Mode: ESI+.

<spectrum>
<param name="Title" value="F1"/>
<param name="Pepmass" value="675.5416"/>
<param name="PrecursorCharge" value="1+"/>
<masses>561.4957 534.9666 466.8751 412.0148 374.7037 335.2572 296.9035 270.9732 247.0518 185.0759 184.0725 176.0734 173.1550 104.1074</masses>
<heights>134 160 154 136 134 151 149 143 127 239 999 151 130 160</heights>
<annotation>"" "" "" "" "" "C21H35O3+" "" "" "" "" "C5H15NO4P+" "" "" "C5H14NO+"</annotation>
</spectrum>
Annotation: Level 3: SM 32:1;O2 | C37H75N2O6P | [M+H]+. Sum composition; the individual chains are not resolved. Elutes at 151 s.

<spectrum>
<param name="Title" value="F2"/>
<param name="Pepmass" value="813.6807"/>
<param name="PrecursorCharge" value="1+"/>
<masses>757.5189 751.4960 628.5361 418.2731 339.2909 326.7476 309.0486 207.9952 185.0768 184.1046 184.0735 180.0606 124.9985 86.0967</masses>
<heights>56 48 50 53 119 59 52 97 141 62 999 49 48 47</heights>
<annotation>"" "" "" "" "" "" "" "" "" "" "C5H15NO4P+" "" "C4HN2O3+" "C5H12N+"</annotation>
</spectrum>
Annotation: Fragments are those of a sphingomyelin. Mass fits SM 42:2;O2, C47H93N2O6P, as [M+H]+. Elutes at 91 s.

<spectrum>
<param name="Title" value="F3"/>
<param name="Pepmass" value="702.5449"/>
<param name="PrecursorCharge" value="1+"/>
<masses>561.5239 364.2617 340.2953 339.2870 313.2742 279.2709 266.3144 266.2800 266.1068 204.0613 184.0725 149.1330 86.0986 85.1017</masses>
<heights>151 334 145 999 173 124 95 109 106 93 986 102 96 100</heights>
<annotation>"C37H69O3+" "" "" "C21H39O3+" "C19H37O3+" "" "" "" "C14H19O3P+•" "" "C5H15NO4P+" "C11H17+" "" "C6H13+"</annotation>
</spectrum>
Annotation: Composition C39H77NO7P+; not identified further. Likely class: Glycerophospholipids. Elutes at 142 s.

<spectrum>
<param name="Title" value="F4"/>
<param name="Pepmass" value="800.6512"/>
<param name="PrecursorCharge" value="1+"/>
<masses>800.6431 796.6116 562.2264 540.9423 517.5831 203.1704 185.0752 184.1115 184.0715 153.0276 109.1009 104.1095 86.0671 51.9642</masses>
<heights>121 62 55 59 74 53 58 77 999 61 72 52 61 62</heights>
<annotation>"precursor" "" "" "" "" "" "" "C13H14N+" "" "" "C8H13+" "" "" ""</annotation>
</spectrum>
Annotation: Lipid: PC O-38:2 (C46H90NO7P, [M+H]+). Only the total of carbons and double bonds is known. Elutes at 93 s.

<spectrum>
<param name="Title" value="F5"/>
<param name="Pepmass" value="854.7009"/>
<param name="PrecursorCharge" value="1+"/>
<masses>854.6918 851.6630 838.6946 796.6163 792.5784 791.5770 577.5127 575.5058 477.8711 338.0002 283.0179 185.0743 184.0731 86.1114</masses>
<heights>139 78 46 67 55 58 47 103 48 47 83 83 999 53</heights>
<annotation>"precursor" "" "" "C46H87NO7P+ (C4H10 lost)" "" "" "" "C37H67O4+" "" "" "" "" "C5H15NO4P+" ""</annotation>
</spectrum>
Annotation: Lipid: PC O-42:3 (C50H96NO7P, [M+H]+). Elutes at 131 s.

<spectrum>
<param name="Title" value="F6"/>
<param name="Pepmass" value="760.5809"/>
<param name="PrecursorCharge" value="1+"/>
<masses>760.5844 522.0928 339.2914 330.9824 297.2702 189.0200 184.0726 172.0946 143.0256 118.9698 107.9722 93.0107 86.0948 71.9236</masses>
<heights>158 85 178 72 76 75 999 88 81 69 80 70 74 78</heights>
<annotation>"precursor" "" "" "" "" "" "C5H15NO4P+" "" "" "" "" "" "" ""</annotation>
</spectrum>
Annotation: Lipid: PC 34:1 (C42H82NO8P, [M+H]+). Only the total of carbons and double bonds is known. Elutes at 87 s.

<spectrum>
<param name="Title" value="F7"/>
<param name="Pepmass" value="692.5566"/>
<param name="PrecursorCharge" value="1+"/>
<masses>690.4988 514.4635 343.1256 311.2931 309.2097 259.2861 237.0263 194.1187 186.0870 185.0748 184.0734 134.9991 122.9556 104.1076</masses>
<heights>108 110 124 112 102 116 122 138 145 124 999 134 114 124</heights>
<annotation>"" "" "" "C20H39O2+" "" "" "" "C11H16NO2+" "" "" "C5H15NO4P+" "" "" "C5H14NO+"</annotation>
</spectrum>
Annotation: Lipid: PC O-30:0 (C38H78NO7P, [M+H]+). Elutes at 141 s.

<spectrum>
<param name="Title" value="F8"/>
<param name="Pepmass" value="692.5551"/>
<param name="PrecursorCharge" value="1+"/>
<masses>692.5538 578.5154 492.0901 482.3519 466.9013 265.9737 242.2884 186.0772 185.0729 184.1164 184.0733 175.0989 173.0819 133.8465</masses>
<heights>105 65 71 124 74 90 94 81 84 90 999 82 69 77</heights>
<annotation>"precursor" "C36H68NO4+" "" "" "" "" "" "" "" "" "C5H15NO4P+" "" "C8H13O4+" ""</annotation>
</spectrum>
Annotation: Level 3: PC O-30:0 | C38H78NO7P | [M+H]+. Elutes at 105 s.

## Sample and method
Instrument: maXis
Method: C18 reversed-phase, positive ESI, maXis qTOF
Run type: blank
Title: Cross Sectional CF Sputum Samples
Keywords: cystic fibrosis, sputum
Repository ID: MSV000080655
